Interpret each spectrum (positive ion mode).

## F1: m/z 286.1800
55.0544; 11 [C4H7+]
130.0665; 17
132.0453; 12 [C8H6NO+]
144.0439; 13 [C9H6NO+]
154.0659; 22 [C11H8N+]
155.0677; 10
156.0817; 15 [C11H10N+]
157.0856; 9
158.0593; 11 [C10H8NO+]
159.0669; 12
167.0727; 10 [C12H9N+•]
174.0549; 15 [C10H8NO2+]
183.0678; 78 [C12H9NO+•]
184.0761; 23 [C12H10NO+]
198.0914; 17 [C13H12NO+ (C5H12O lost)]
200.0714; 8 [C12H10NO2+ (C6H14 lost)]
244.1701; 7 [C16H22NO+ (C2H2O lost)]
286.1802; 100 [C18H24NO2+ precursor]
Interpretation: Likely formula C18H23NO2 ([M+H]+, ion C18H24NO2+). Likely class: Quinolines and derivatives. Eluted at 14.2 min.
Ranked candidates for C18H23NO2 [M+H]+: 1-hydroxy-2-(non-1-en-1-yl)quinolin-4-one, CCCCCCCC=Cc1cc(=O)c2ccccc2n1O 0.49; CCCCCC=CCc1c(C)c(O)c2ccccc2[n+]1[O-] 0.16; 3-hydroxy-2-non-1-enyl-3H-quinolin-4-one, CCCCCCCC=CC1=Nc2ccccc2C(=O)C1O 0.04; something else 0.31

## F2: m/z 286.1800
55.0534; 3
129.0699; 3
130.0656; 7 [C9H8N+]
144.0442; 4 [C9H6NO+]
146.0595; 3 [C9H8NO+]
154.0657; 7
156.0798; 4
158.0607; 7 [C10H8NO+]
159.0682; 10 [C10H9NO+•]
167.0738; 4
172.0749; 5 [C11H10NO+]
183.0681; 14 [C12H9NO+•]
184.0759; 10 [C12H10NO+]
185.0772; 3
196.0759; 3
198.0910; 13 [C13H12NO+ (C5H12O lost)]
202.0896; 3
286.1803; 100 [C18H24NO2+ precursor]
Interpretation: Level 3: C18H23NO2 | [M+H]+ | CCCCCC=CCc1c(C)c(O)c2ccccc2[n+]1[O-] or isomer. Eluted at 14.3 min.

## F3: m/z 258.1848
69.0687; 8
96.9225; 12
120.0440; 7 [C7H6NO+]
130.0660; 10 [C9H8N+]
155.0872; 6
158.0622; 7
159.0676; 62 [C10H9NO+•]
160.0693; 9
172.0757; 29 [C11H10NO+ (C6H14 lost)]
172.0920; 8
183.0633; 13
186.0781; 9
198.9203; 9
214.9372; 7
216.9293; 6
242.1881; 6
252.9491; 8
258.1855; 100 [C17H24NO+ precursor]
Interpretation: Likely formula C17H23NO ([M+H]+, ion C17H24NO+). Likely class: Quinolines and derivatives. Eluted at 14.3 min.
Ranked candidates for C17H23NO [M+H]+: 2-n-octyl-4-hydroxyquinoline, CCCCCCCCc1cc(=O)c2ccccc2[nH]1 0.25; something else 0.75

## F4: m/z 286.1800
57.0695; 4
69.0690; 3
130.0652; 9 [C9H8N+]
132.0454; 4 [C8H6NO+]
144.0449; 3 [C9H6NO+]
154.0653; 6
156.0808; 5 [C11H10N+]
158.0601; 11 [C10H8NO+]
159.0670; 11
160.0764; 4 [C10H10NO+]
162.0549; 6 [C9H8NO2+]
167.0732; 3
172.0756; 8 [C11H10NO+]
183.0677; 21 [C12H9NO+•]
184.0757; 16 [C12H10NO+]
196.0771; 4
198.0920; 16 [C13H12NO+ (C5H12O lost)]
286.1805; 100 [C18H24NO2+ precursor]
Interpretation: Level 3: C18H23NO2 | [M+H]+ | CCCCCC=CCc1c(C)c(O)c2ccccc2[n+]1[O-] or isomer. Eluted at 14.3 min.

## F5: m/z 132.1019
55.0537; 18 [C4H7+ (C2H7NO2 lost)]
56.9640; 6
69.0681; 15
86.0962; 100 [C5H12N+ (CH2O2 lost)]
87.1002; 23
119.9839; 5
Interpretation: Likely formula C6H13NO2 ([M+H]+, ion C6H14NO2+). Likely class: Carboxylic acids and derivatives. Eluted at 14.4 min.
Ranked candidates for C6H13NO2 [M+H]+: Leucine, CC(C)CC(N)C(=O)O 0.25; Isoleucine, CCC(C)C(N)C(=O)O 0.08; something else 0.67

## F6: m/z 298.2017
56.0495; 14 [C3H6N+]
57.0685; 13
67.0530; 19
71.0848; 16 [C5H11+]
74.0601; 50 [C3H8NO+]
74.0964; 6
81.0695; 18 [C6H9+]
85.0996; 10
95.0204; 6
95.0855; 22 [C7H11+]
98.0605; 14 [C5H8NO+]
102.0553; 100 [C4H8NO2+]
149.0201; 7
155.1427; 35 [C10H19O+]
197.1534; 89 [C12H21O2+]
198.1574; 14
238.1825; 11
244.1164; 7
Interpretation: Tentative: 3-oxo-C12 homoserine lactone (C16H27NO4, [M+H]+), C(CCCC)CCCCC(=O)CC(=O)NC1CCOC1=O, or a close isomer. (Carboxylic acids and derivatives). Eluted at 14.4 min.

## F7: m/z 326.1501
81.0695; 5 [C6H9+]
98.9839; 14
113.0417; 5
140.0497; 68 [C10H6N+]
141.0527; 5
155.0268; 5
165.0419; 5
167.0608; 100 [C11H7N2+]
168.0651; 10
185.0715; 7 [C11H9N2O+]
186.0719; 6
195.0560; 29 [C12H7N2O+]
196.0598; 10
212.0825; 7 [C12H10N3O+]
213.0654; 12 [C12H9N2O2+]
280.1446; 48 [C17H18N3O+ (CH2O2 lost)]
281.1472; 13
326.1519; 11 [C18H20N3O3+ precursor]
Interpretation: Likely formula C18H19N3O3 ([M+H]+, ion C18H20N3O3+). Eluted at 14.4 min.
Ranked candidates for C18H19N3O3 [M+H]+: CC(C)CC(NC(=O)c1cc2c(cn1)[nH]c1ccccc12)C(=O)O 0.05; CCC(C)C(NC(=O)c1cc2c(cn1)[nH]c1ccccc12)C(=O)O 0.05; something else 0.90

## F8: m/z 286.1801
129.0700; 3
130.0651; 5 [C9H8N+]
154.0658; 6
156.0806; 7 [C11H10N+]
158.0602; 6 [C10H8NO+]
159.0683; 6 [C10H9NO+•]
162.0551; 3 [C9H8NO2+]
167.0732; 3
172.0762; 5 [C11H10NO+]
174.0552; 3 [C10H8NO2+]
183.0681; 19 [C12H9NO+•]
184.0753; 17 [C12H10NO+]
185.0821; 4
196.0758; 2
198.0914; 11 [C13H12NO+ (C5H12O lost)]
199.0973; 2
226.1235; 2 [C15H16NO+ (C3H8O lost)]
286.1806; 100 [C18H24NO2+ precursor]
Interpretation: C18H23NO2, [M+H]+: CCCCCC=CCc1c(C)c(O)c2ccccc2[n+]1[O-] or an isomer (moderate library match). Eluted at 14.5 min.

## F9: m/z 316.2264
57.0694; 11 [C4H9+]
68.0137; 8 [C3H2NO+]
72.0064; 10
82.9469; 9
102.0542; 32 [C4H8NO2+]
130.0652; 34 [C9H8N+]
137.1316; 8 [C10H17+]
144.0163; 10
159.0679; 42 [C10H9NO+•]
160.0769; 9
172.0770; 28
183.0671; 10
184.0770; 17
198.0904; 15
198.1571; 11
298.2170; 100 [C20H28NO+ (H2O lost)]
299.2212; 17
316.2275; 66 [C20H30NO2+ precursor]
Interpretation: Likely formula C20H29NO2 ([M+H]+, ion C20H30NO2+). Likely class: Quinolines and derivatives. Eluted at 14.5 min.
Ranked candidates for C20H29NO2 [M+H]+: CCCCCCCCC(O)CCc1cc(=O)c2ccccc2[nH]1 (in silico) 0.04; 1-oxido-2-undecyl-1H-quinolin-1-ium-4-one, CCCCCCCCCCCC1=CC(=O)c2ccccc2[NH+]1[O-] 0.03; CCCCCCCCCC(O)Cc1cc(=O)c2ccccc2[nH]1 (in silico) 0.03; something else 0.90

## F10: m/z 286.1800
129.0697; 3
130.0655; 4 [C9H8N+]
154.0653; 4
156.0813; 3 [C11H10N+]
158.0602; 3 [C10H8NO+]
159.0682; 6 [C10H9NO+•]
160.0752; 2 [C10H10NO+]
162.0549; 2 [C9H8NO2+]
172.0753; 3 [C11H10NO+]
174.0550; 2 [C10H8NO2+]
183.0680; 12 [C12H9NO+•]
184.0753; 13 [C12H10NO+]
185.0825; 3
186.0549; 2 [C11H8NO2+]
198.0915; 10 [C13H12NO+ (C5H12O lost)]
199.0964; 2
226.1233; 2 [C15H16NO+ (C3H8O lost)]
286.1804; 100 [C18H24NO2+ precursor]
Interpretation: [M+H]+ of C18H23NO2; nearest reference C(=CCc1c(C)c(O)c2ccccc2[n+]1[O-])CCCCC, or a close isomer. Eluted at 14.5 min.

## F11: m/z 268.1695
130.0647; 6 [C9H8N+]
144.0420; 5
145.0514; 10 [C9H7NO+•]
154.0647; 17 [C11H8N+]
159.0682; 21 [C10H9NO+•]
167.0734; 10 [C12H9N+•]
168.0788; 6
170.0593; 5 [C11H8NO+ (C7H14 lost)]
172.0755; 7 [C11H10NO+ (C7H12 lost)]
182.0962; 6 [C13H12N+ (C5H10O lost)]
183.0683; 17 [C12H9NO+•]
184.0755; 22 [C12H10NO+ (C6H12 lost)]
195.0688; 6
196.0762; 16 [C13H10NO+ (C5H12 lost)]
208.0736; 5
210.0910; 58 [C14H12NO+ (C4H10 lost)]
211.0954; 14
268.1695; 100 [C18H22NO+ precursor]
Interpretation: C18H22NO+ fits the precursor and fragments; [M+H]+ of C18H21NO. Structure not assigned. Eluted at 14.5 min.

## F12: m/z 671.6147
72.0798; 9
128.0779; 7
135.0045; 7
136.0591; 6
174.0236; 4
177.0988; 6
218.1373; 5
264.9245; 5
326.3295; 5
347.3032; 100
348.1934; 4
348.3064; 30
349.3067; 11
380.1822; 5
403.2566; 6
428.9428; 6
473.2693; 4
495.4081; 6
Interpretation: Not annotated. Eluted at 14.5 min.

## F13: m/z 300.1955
58.0634; 22
69.0683; 19
103.0544; 26 [C8H7+]
123.1164; 16 [C9H15+]
128.0475; 20
130.0643; 29 [C9H8N+]
154.0645; 20 [C11H8N+]
158.0597; 51 [C10H8NO+]
159.0681; 76 [C10H9NO+•]
160.0744; 28
162.0604; 20
172.0761; 32 [C11H10NO+]
176.0715; 17 [C10H10NO2+]
183.0679; 39 [C12H9NO+•]
196.0768; 18
197.0827; 22 [C13H11NO+•]
201.1141; 17 [C13H15NO+•]
300.1965; 100 [C19H26NO2+ precursor]
Interpretation: Composition C19H26NO2+; not identified further. Eluted at 14.8 min.

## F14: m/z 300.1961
81.0701; 11 [C6H9+]
116.0497; 16 [C8H6N+]
120.0443; 11 [C7H6NO+]
130.0653; 17 [C9H8N+]
144.0458; 17
158.0603; 45 [C10H8NO+]
159.0681; 29 [C10H9NO+•]
160.0766; 14 [C10H10NO+]
162.0565; 19
172.0760; 16 [C11H10NO+]
174.0566; 10
183.0688; 21 [C12H9NO+•]
184.0762; 11 [C12H10NO+]
197.0830; 11 [C13H11NO+•]
198.0902; 13
216.1021; 16 [C13H14NO2+ (C6H12 lost)]
282.1822; 12
300.1962; 100 [C19H26NO2+ precursor]
Interpretation: Likely formula C19H25NO2 ([M+H]+, ion C19H26NO2+). Likely class: Quinolines and derivatives. Eluted at 14.8 min.

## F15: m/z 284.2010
77.0397; 3
83.0840; 2
120.0443; 6 [C7H6NO+]
130.0658; 7 [C9H8N+]
143.0740; 4
144.0459; 4
146.0600; 2 [C9H8NO+]
158.0592; 3 [C10H8NO+]
159.0685; 39 [C10H9NO+•]
160.0752; 7 [C10H10NO+]
168.0797; 2
172.0760; 19 [C11H10NO+]
183.0680; 9
184.0743; 8
186.0922; 3 [C12H12NO+ (C7H14 lost)]
198.0923; 7 [C13H12NO+ (C6H14 lost)]
199.0971; 6
284.2014; 100 [C19H26NO+ precursor]
Interpretation: Likely formula C19H25NO ([M+H]+, ion C19H26NO+). Likely class: Quinolines and derivatives. Eluted at 14.8 min.

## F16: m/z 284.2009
69.0692; 2 [C5H9+]
120.0447; 2 [C7H6NO+]
130.0649; 9 [C9H8N+]
131.0701; 1
145.0520; 1
156.0825; 2
158.0600; 4 [C10H8NO+]
159.0681; 29 [C10H9NO+•]
160.0743; 7
172.0765; 15 [C11H10NO+]
173.0793; 2
183.0677; 10
184.0754; 4 [C12H10NO+]
186.0913; 4 [C12H12NO+ (C7H14 lost)]
196.0772; 1
198.0921; 7 [C13H12NO+ (C6H14 lost)]
200.1082; 3
284.2013; 100 [C19H26NO+ precursor]
Interpretation: Likely formula C19H25NO ([M+H]+, ion C19H26NO+). Likely class: Quinolines and derivatives. Eluted at 14.9 min.

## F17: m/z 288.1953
77.0380; 2 [C6H5+]
92.0491; 3 [C6H6N+]
116.0501; 4 [C8H6N+]
120.0451; 3 [C7H6NO+]
130.0659; 14 [C9H8N+]
131.0697; 2
143.0729; 3
144.0454; 4 [C9H6NO+]
146.0585; 3
158.0606; 21 [C10H8NO+]
159.0679; 45 [C10H9NO+•]
160.0717; 2
162.0551; 7 [C9H8NO2+]
172.0755; 20 [C11H10NO+]
175.0618; 3
186.0915; 20 [C12H12NO+]
187.0948; 2
288.1959; 100 [C18H26NO2+ precursor]
Interpretation: Composition C18H26NO2+; not identified further. Likely class: Quinolines and derivatives. Eluted at 14.9 min.

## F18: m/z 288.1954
103.0524; 2
116.0491; 4 [C8H6N+]
117.0575; 2
120.0442; 5 [C7H6NO+]
130.0654; 19 [C9H8N+]
131.0685; 2
144.0445; 8 [C9H6NO+]
145.0508; 3
158.0602; 19 [C10H8NO+]
159.0679; 50 [C10H9NO+•]
160.0710; 5
162.0554; 11 [C9H8NO2+]
172.0764; 16 [C11H10NO+]
173.0810; 2
184.0760; 4
185.0813; 2
186.0910; 22 [C12H12NO+]
288.1960; 100 [C18H26NO2+ precursor]
Interpretation: Composition C18H26NO2+; not identified further. Likely class: Quinolines and derivatives. Eluted at 14.9 min.

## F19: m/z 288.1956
89.0384; 2 [C7H5+]
103.0543; 2 [C8H7+]
116.0497; 4 [C8H6N+]
120.0450; 3 [C7H6NO+]
130.0654; 23 [C9H8N+]
144.0444; 8 [C9H6NO+]
145.0495; 2
146.0599; 2 [C9H8NO+]
158.0604; 25 [C10H8NO+]
159.0682; 47 [C10H9NO+•]
160.0712; 7
162.0548; 12 [C9H8NO2+]
172.0755; 20 [C11H10NO+]
173.0799; 3
184.0769; 3
186.0915; 24 [C12H12NO+]
187.0945; 3
288.1960; 100 [C18H26NO2+ precursor]
Interpretation: Composition C18H26NO2+; not identified further. Likely class: Quinolines and derivatives. Eluted at 15.0 min.

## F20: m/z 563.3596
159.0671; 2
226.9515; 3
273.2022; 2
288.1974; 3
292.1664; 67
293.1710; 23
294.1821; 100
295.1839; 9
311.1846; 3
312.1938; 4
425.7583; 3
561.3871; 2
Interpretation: No annotation. Eluted at 15.0 min.

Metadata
Source: Pseudomonas aeruginosa
Mass spectrometer: timsTOF Pro
This injection: strain: isolate ZG8038581181; extract: methanol; time: grown to OD600 about 2; material: bacterial cell pellet; medium: LB medium; method: reversed-phase C18 LC-MS, ESI positive, timsTOF Pro
Dataset: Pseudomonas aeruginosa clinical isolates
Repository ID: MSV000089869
